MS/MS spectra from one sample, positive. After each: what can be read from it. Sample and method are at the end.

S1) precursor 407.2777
strong (>30%): 353.2462 [C24H33O2+] 371.2581 [C24H35O3+]
medium (5-30%): 83.0852 [C6H11+] 147.1161 [C11H15+] 159.1170 [C12H15+] 161.1322 [C12H17+] 171.1161 [C13H15+] 213.1645 231.1744 [C16H23O+] 235.0453 245.1542 [C16H21O2+] 271.1692 307.2427 [C23H31+] 325.2509 [C23H33O+] 335.2354 [C24H31O+] 341.2458 [C23H33O2+] 343.2606 389.2709
Result: C24H39O5+; most likely C24H38O5 as [M+H]+. No structure assigned. Class: Steroids and steroid derivatives. (p = 0.93). Observed at 12.5 min.
Possible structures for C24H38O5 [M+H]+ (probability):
3alpha,12beta-Dihydroxy-11-oxo-5beta-cholan-24-oic Acid, CC(CCC(=O)O)C1CCC2C3CCC4CC(O)CCC4(C)C3C(=O)C(O)C12C (5%)
3-alpha-7-beta-12-keto, CC(CCC(=O)O)C1CCC2C3C(O)CC4CC(O)CCC4(C)C3CC(=O)C12C (5%)
3alpha,9alpha-Dihydroxy-11-oxo-5beta-cholan-24-oic Acid, CC(CCC(=O)O)C1CCC2C3CCC4CC(O)CCC4(C)C3(O)C(=O)CC12C (4%)
CC(CCC(=O)O)C1CCC2C3C(O)C(=O)C4CC(O)CCC4(C)C3CCC12C (3%)
other (83%)

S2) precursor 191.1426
strong (>30%): 109.1010 [C8H13+] 135.0803 [C9H11O+] 173.1323 [C13H17+] 191.1428 [C13H19O+ (precursor)]
medium (5-30%): 95.0492 [C6H7O+] 105.0698 [C8H9+] 107.0854 [C8H11+] 109.0647 [C7H9O+] 121.1010 [C9H13+] 131.0858 [C10H11+] 133.1010 [C10H13+] 145.1009 [C11H13+] 149.0958 [C10H13O+] 163.1113 [C11H15O+] 173.0957
weak (<5%): 69.0335 [C4H5O+] 121.0646 [C8H9O+] 147.1171 [C11H15+]
Result: Ion formula C13H19O+; adduct and structure open. (p = 1.00). Observed at 12.6 min.

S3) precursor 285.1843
strong (>30%): 285.1844 [C19H25O2+ (precursor)]
medium (5-30%): 81.0698 [C6H9+] 95.0853 [C7H11+] 159.1165 [C12H15+] 197.1325 [C15H17+] 211.1473 [C16H19+] 229.1222 [C15H17O2+] 239.1786 [C18H23+] 257.1892 [C18H25O+] 267.1740 [C19H23O+]
weak (<5%): 97.0646 [C6H9O+] 131.0850 [C10H11+] 175.1116 [C12H15O+] 183.1162 [C14H15+] 191.1063 [C12H15O2+] 199.1476 [C15H19+] 239.1423 [C17H19O+] 243.1361
Result: Ion formula C19H25O2+; adduct and structure open. (p = 1.00). Observed at 12.6 min.

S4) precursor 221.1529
strong (>30%): 147.1166 [C11H15+] 203.1428 [C14H19O+] 221.1530 [C14H21O2+ (precursor)]
medium (5-30%): 81.0698 [C6H9+] 93.0698 [C7H9+] 105.0698 [C8H9+] 107.0854 [C8H11+] 119.0852 [C9H11+] 131.0851 [C10H11+] 133.1009 [C10H13+] 145.1009 [C11H13+] 161.1322 [C12H17+] 175.1474 [C13H19+] 185.1315 [C14H17+]
weak (<5%): 92.0787 95.0854 121.1005 [C9H13+] 179.1055
Result: Ion formula C14H21O2+; adduct and structure open. (p = 1.00). Observed at 12.6 min.

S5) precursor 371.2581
strong (>30%): 325.2518 [C23H33O+] 353.2467 [C24H33O2+] 371.2589 [C24H35O3+ (precursor)]
medium (5-30%): 89.0596 125.0961 [C8H13O+] 145.1010 [C11H13+] 147.1167 [C11H15+] 159.1167 [C12H15+] 161.1320 [C12H17+] 197.1320 [C15H17+] 213.1635 [C16H21+] 243.1375 [C16H19O2+] 245.1537 [C16H21O2+] 253.1586 [C18H21O+] 271.1685 [C18H23O2+] 307.2416 [C23H31+] 317.2249 [C24H29+] 335.2363 [C24H31O+]
Result: Ion formula C24H35O3+; adduct and structure open. Class: Steroids and steroid derivatives. (p = 1.00). Observed at 12.6 min.

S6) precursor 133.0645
strong (>30%): 105.0696 [C8H9+] 133.0647 [C9H9O+ (precursor)]
medium (5-30%): 91.0541 [C7H7+]
weak (<5%): 55.0544 72.0602 79.0541 [C6H7+] 87.0995 88.0216 92.0810 103.0542 [C8H7+] 131.0856
Result: Ion formula C9H9O+; adduct and structure open. (p = 1.00). Observed at 12.6 min.

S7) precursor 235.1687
strong (>30%): 137.0594 [C8H9O2+] 235.1685 [C15H23O2+ (precursor)]
medium (5-30%): 81.0698 [C6H9+] 93.0697 [C7H9+] 95.0852 [C7H11+] 107.0854 [C8H11+] 109.1007 [C8H13+] 119.0855 [C9H11+] 121.1009 [C9H13+] 137.0956 [C9H13O+] 171.1168 [C13H15+] 175.1480 [C13H19+] 189.1275 [C13H17O+] 189.1633 [C14H21+] 199.1472 [C15H19+] 217.1220 217.1581 [C15H21O+]
weak (<5%): 99.0801 [C6H11O+]
Result: Ion formula C15H23O2+; adduct and structure open. (p = 1.00). Observed at 12.7 min.

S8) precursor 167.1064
strong (>30%): 84.9596 107.0854 [C8H11+]
medium (5-30%): 93.0699 [C7H9+] 102.9703 121.1011 [C9H13+] 149.0959 [C10H13O+] 167.1064 [C10H15O2+ (precursor)]
weak (<5%): 69.0700 79.0541 83.0490 83.0857 95.0854 120.9806 143.9968 149.1325
Result: Ion formula C10H15O2+; adduct and structure open. (p = 1.00). Observed at 12.7 min.

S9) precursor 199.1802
strong (>30%): 74.0963 [C4H12N+] 100.0756 [C5H10NO+] 199.1802 [C11H23N2O+ (precursor)]
medium (5-30%): 143.0856 157.1004
weak (<5%): 73.0645 [C4H9O+] 109.0284 110.8408 113.0594
Result: C11H23N2O+; most likely C11H22N2O as [M+H]+. No structure assigned. (p = 0.94). Observed at 12.7 min.
Possible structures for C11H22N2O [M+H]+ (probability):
3-cyclohexyl-1,1-diethylurea, CCN(CC)C(=O)NC1CCCCC1 (33%)
other (67%)

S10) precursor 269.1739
strong (>30%): 67.0542 [C5H7+] 81.0699 [C6H9+] 93.0697 [C7H9+] 95.0853 [C7H11+] 149.1324 [C11H17+] 159.1165 [C12H15+] 177.1274 [C12H17O+] 269.1747 [C15H25O4+ (precursor)]
medium (5-30%): 79.0542 [C6H7+] 83.0855 [C6H11+] 97.0647 [C6H9O+] 107.0854 [C8H11+] 109.1011 [C8H13+] 121.1011 [C9H13+] 133.1010 [C10H13+] 135.1167 [C10H15+] 195.1382 [C12H19O2+] 251.2001
Result: Ion formula C15H25O4+; adduct and structure open. (p = 1.00). Observed at 12.8 min.

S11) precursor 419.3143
strong (>30%): 57.0701 [C4H9+] 71.0855 [C5H11+] 85.1010 [C6H13+] 149.0231 [C8H5O3+]
medium (5-30%): 81.0697 [C6H9+] 83.0856 [C6H11+] 95.0852 [C7H11+] 129.0909 [C7H13O2+] 145.1008 [C11H13+] 157.1023 184.0735 [C9H12O4+•] 253.1944 255.2098 [C19H27+] 365.2833 [C26H37O+] 383.2934 [C26H39O2+] 390.6644 401.2289 401.3045 [C26H41O3+]
Result: Ion formula C26H43O4+; adduct and structure open. (p = 1.00). Observed at 12.8 min.

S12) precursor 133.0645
strong (>30%): 105.0696 [C8H9+] 133.0646 [C9H9O+ (precursor)]
medium (5-30%): 91.0540 [C7H7+]
weak (<5%): 55.0545 79.0540 [C6H7+] 87.0995 88.0214 131.0852
Result: Ion formula C9H9O+; adduct and structure open. (p = 1.00). Observed at 12.8 min.

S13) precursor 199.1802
strong (>30%): 74.0963 [C4H12N+] 199.1800 [C11H23N2O+ (precursor)]
medium (5-30%): 69.0699 [C5H9+] 97.0649 [C6H9O+] 100.0756 [C5H10NO+] 135.1167 [C10H15+]
weak (<5%): 67.0543 79.8964 81.0336 83.0853 [C6H11+] 90.8891 92.0784 92.0834 111.0802 [C7H11O+] 125.0595 143.0864 153.1274
Result: C11H23N2O+; most likely C11H22N2O as [M+H]+. No structure assigned. Class: Organic carbonic acids and derivatives. (p = 0.92). Observed at 12.8 min.
Possible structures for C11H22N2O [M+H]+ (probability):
3-cyclohexyl-1,1-diethylurea, CCN(CC)C(=O)NC1CCCCC1 (20%)
other (80%)

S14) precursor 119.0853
strong (>30%): 91.0541 [C7H7+] 119.0851 [C9H11+ (precursor)]
medium (5-30%): 117.0696
weak (<5%): 96.0440 98.0754
Result: Ion formula C9H11+; adduct and structure open. (p = 1.00). Observed at 12.9 min.

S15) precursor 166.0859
strong (>30%): 166.0859 [C9H12NO2+ (precursor)]
medium (5-30%): 82.0649 [C5H8N+] 102.0218 110.0960 [C7H12N+] 115.9638 120.0805 [C8H10N+] 142.9668 148.1204
weak (<5%): 81.0699 [C6H9+] 87.9125 92.0573 93.0698 [C7H9+] 94.0730 120.0323 122.1045 133.9744 138.0544 [C7H8NO2+] 138.0908 [C8H12NO+]
Result: Ion formula C9H12NO2+; adduct and structure open. (p = 0.99). Observed at 12.9 min.

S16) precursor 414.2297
strong (>30%): 293.2102 [C18H29O3+] 325.1816 [C18H29O3S+] 396.2190 [C21H34NO4S+] 414.2296 [C21H36NO5S+ (precursor)]
medium (5-30%): 112.0757 [C6H10NO+] 125.0963 [C8H13O+] 189.1116 [C9H17O4+] 223.1334 [C13H19O3+] 228.1054 [C11H18NO2S+] 242.1209 [C12H20NO2S+] 255.1050 [C13H19O3S+] 275.2007 [C18H27O2+] 288.1259 [C13H22NO4S+] 300.1250 [C14H22NO4S+] 307.1732 [C18H27O2S+] 324.2018 350.2088 396.3109
Result: C21H36NO5S+; most likely C21H35NO5S as [M+H]+. No structure assigned. (p = 0.74). Observed at 12.9 min.

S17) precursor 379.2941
strong (>30%): 379.2945 [C22H39N2O3+ (precursor)]
medium (5-30%): 72.0807 [C4H10N+] 344.2578 [C22H34NO2+] 361.2838 [C22H37N2O2+] 362.2679 [C22H36NO3+]
weak (<5%): 67.0542 [C5H7+] 81.0696 [C6H9+] 95.0852 [C7H11+] 109.1010 [C8H13+] 194.1176 [C11H16NO2+] 196.0961 [C10H14NO3+] 245.1903 [C17H25O+] 255.1733 261.1464 263.1994 [C17H27O2+] 273.1842 290.2110 [C18H28NO2+] 361.2345
Result: C22H39N2O3+; most likely C22H38N2O3 as [M+H]+. No structure assigned. (p = 0.80). Observed at 12.9 min.

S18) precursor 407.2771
strong (>30%): 353.2469 [C24H33O2+] 371.2578 [C24H35O3+] 389.2686 [C24H37O4+]
medium (5-30%): 81.0699 [C6H9+] 83.0852 [C6H11+] 95.0856 [C7H11+] 123.0801 [C8H11O+] 133.1007 [C10H13+] 145.1011 [C11H13+] 157.1013 [C12H13+] 159.1167 [C12H15+] 199.1479 [C15H19+] 211.1476 [C16H19+] 325.2514 [C23H33O+] 335.2359 [C24H31O+] 353.2049 389.1899 389.2282
Result: Ion formula C24H39O5+; adduct and structure open. (p = 1.00). Observed at 12.9 min.

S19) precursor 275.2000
strong (>30%): 275.2000 [C18H27O2+ (precursor)]
medium (5-30%): 95.0854 [C7H11+] 105.0694 [C8H9+] 119.0852 [C9H11+] 133.1009 [C10H13+] 145.1008 [C11H13+] 147.1168 [C11H15+] 159.1162 [C12H15+] 239.1785 [C18H23+] 257.1541 257.1896 [C18H25O+]
weak (<5%): 81.0699 [C6H9+] 91.0544 [C7H7+] 92.0792 131.0859 [C10H11+] 135.1168 [C10H15+] 150.0907 229.1576 [C16H21O+]
Result: Ion formula C18H27O2+; adduct and structure open. (p = 1.00). Observed at 13.0 min.

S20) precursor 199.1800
strong (>30%): 74.0964 [C4H12N+] 100.0756 [C5H10NO+] 199.1799 [C11H23N2O+ (precursor)]
medium (5-30%): 139.0394 157.1009
weak (<5%): 72.0442 83.0854 [C6H11+] 87.9738 109.0280 141.0535 164.1508
Result: C11H23N2O+; most likely C11H22N2O as [M+H]+. No structure assigned. Class: Organic carbonic acids and derivatives. (p = 0.94). Observed at 13.0 min.
Possible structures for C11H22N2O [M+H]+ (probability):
3-cyclohexyl-1,1-diethylurea, CCN(CC)C(=O)NC1CCCCC1 (20%)
other (80%)

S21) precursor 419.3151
strong (>30%): 57.0701 [C4H9+] 71.0855 [C5H11+] 85.1010 [C6H13+] 149.0229 [C8H5O3+] 383.2947 [C26H39O2+]
medium (5-30%): 119.0488 [C8H7O+] 145.1011 [C11H13+] 184.0731 [C9H12O4+•] 244.1308 276.7968 294.0787 337.2154 355.2245 358.8993 365.2834 [C26H37O+] 401.1914 401.2355 401.3040 [C26H41O3+]
Result: Ion formula C26H43O4+; adduct and structure open. (p = 1.00). Observed at 13.0 min.

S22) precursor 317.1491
strong (>30%): 229.1330 [C14H17N2O+] 257.1278 [C15H17N2O2+] 271.1436 [C16H19N2O2+] 289.1540 [C16H21N2O3+] 299.1383 [C17H19N2O3+]
medium (5-30%): 152.0705 [C8H10NO2+] 255.1487 [C16H19N2O+] 317.1469 [C17H21N2O4+ (precursor)]
weak (<5%): 174.0917 243.1485 261.1580
Result: C17H21N2O4+; most likely C17H20N2O4 as [M+H]+. No structure assigned. Class: Tetrapyrroles and derivatives. (p = 0.86). Observed at 13.0 min.
Possible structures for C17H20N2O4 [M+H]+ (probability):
CCC1=C(C)C(=O)NC1=Cc1[nH]c(C=O)c(CCC(=O)O)c1C (in silico) (11%)
CCC1=C(C)C(=Cc2[nH]c(C=O)c(CCC(=O)O)c2C)NC1=O (in silico) (5%)
other (84%)

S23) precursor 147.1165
strong (>30%): 105.0698 [C8H9+] 119.0854 [C9H11+] 147.1166 [C11H15+ (precursor)]
medium (5-30%): 91.0540 [C7H7+] 123.9642 124.0148
weak (<5%): 55.0544 [C4H7+] 64.9272 67.0542 79.0542 [C6H7+] 81.0696 83.8799 93.0698 107.0864 128.9504 132.0940 142.0255 145.1005
Result: Ion formula C11H15+; adduct and structure open. (p = 1.00). Observed at 13.0 min.

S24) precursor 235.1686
strong (>30%): 235.1683 [C15H23O2+ (precursor)]
medium (5-30%): 79.0540 [C6H7+] 81.0699 [C6H9+] 93.0700 [C7H9+] 95.0855 [C7H11+] 105.0697 [C8H9+] 107.0854 [C8H11+] 119.0851 [C9H11+] 121.1007 [C9H13+] 133.1008 [C10H13+] 161.1321 [C12H17+] 175.1120 [C12H15O+] 217.1213 217.1588 [C15H21O+]
weak (<5%): 67.0541 [C5H7+] 109.1013 [C8H13+] 171.1163 [C13H15+] 189.1279 [C13H17O+]
Result: Ion formula C15H23O2+; adduct and structure open. (p = 0.99). Observed at 13.0 min.

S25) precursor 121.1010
strong (>30%): 79.0541 [C6H7+] 91.0542 [C7H7+] 93.0697 [C7H9+] 121.1010 [C9H13+ (precursor)]
medium (5-30%): 55.0544 [C4H7+] 65.0387 [C5H5+] 95.0491 105.0697 [C8H9+]
weak (<5%): 53.0389 67.0542 [C5H7+] 100.9815 118.0649
Result: Ion formula C9H13+; adduct and structure open. (p = 1.00). Observed at 13.0 min.

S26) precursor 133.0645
strong (>30%): 105.0695 [C8H9+] 133.0646 [C9H9O+ (precursor)]
medium (5-30%): 91.0540 [C7H7+]
weak (<5%): 55.0181 55.0544 57.0036 79.0541 [C6H7+] 87.0994 88.0214 98.0073 103.0542 [C8H7+] 109.0298 115.0542 130.8473 131.0856
Result: Ion formula C9H9O+; adduct and structure open. (p = 1.00). Observed at 13.1 min.

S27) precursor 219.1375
strong (>30%): 173.1323 [C13H17+] 219.1373 [C14H19O2+ (precursor)]
medium (5-30%): 81.0698 [C6H9+] 95.0854 [C7H11+] 105.0696 [C8H9+] 109.1010 [C8H13+] 119.0850 [C9H11+] 125.0594 [C7H9O2+] 131.0852 [C10H11+] 133.1012 [C10H13+] 145.1013 [C11H13+] 149.0598 [C9H9O2+] 159.1160 [C12H15+] 163.0750 [C10H11O2+] 177.0914 [C11H13O2+] 183.1164 [C14H15+] 201.1271 [C14H17O+] 201.1638
Result: Ion formula C14H19O2+; adduct and structure open. (p = 1.00). Observed at 13.1 min.

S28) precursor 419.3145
strong (>30%): 71.0855 [C5H11+] 401.3039 [C26H41O3+]
medium (5-30%): 57.0700 [C4H9+] 85.1010 [C6H13+] 95.0858 [C7H11+] 145.0861 [C7H13O3+] 145.1015 [C11H13+] 149.0232 [C8H5O3+] 159.1174 [C12H15+] 184.0738 213.1646 227.1802 241.1949 [C18H25+] 253.1939 347.2748 365.2824 [C26H37O+] 383.2947 [C26H39O2+] 401.2312
Result: Ion formula C26H43O4+; adduct and structure open. (p = 0.98). Observed at 13.1 min.

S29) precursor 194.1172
strong (>30%): 166.1220 [C10H16NO+] 194.1169 [C11H16NO2+ (precursor)]
medium (5-30%): 97.1010 [C7H13+] 98.0599 [C5H8NO+] 124.1120 [C8H14N+] 134.1045 138.1272 [C9H16N+] 148.1200 149.0598 [C9H9O2+] 152.1065 [C9H14NO+] 176.1149
weak (<5%): 107.0855 [C8H11+] 127.0336
Result: Ion formula C11H16NO2+; adduct and structure open. (p = 0.92). Observed at 13.1 min.

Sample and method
Organism or sample type: Homo sapiens
Method: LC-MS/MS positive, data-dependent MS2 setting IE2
Extract: wet
Material: stool
Treatment: vegan diet
Data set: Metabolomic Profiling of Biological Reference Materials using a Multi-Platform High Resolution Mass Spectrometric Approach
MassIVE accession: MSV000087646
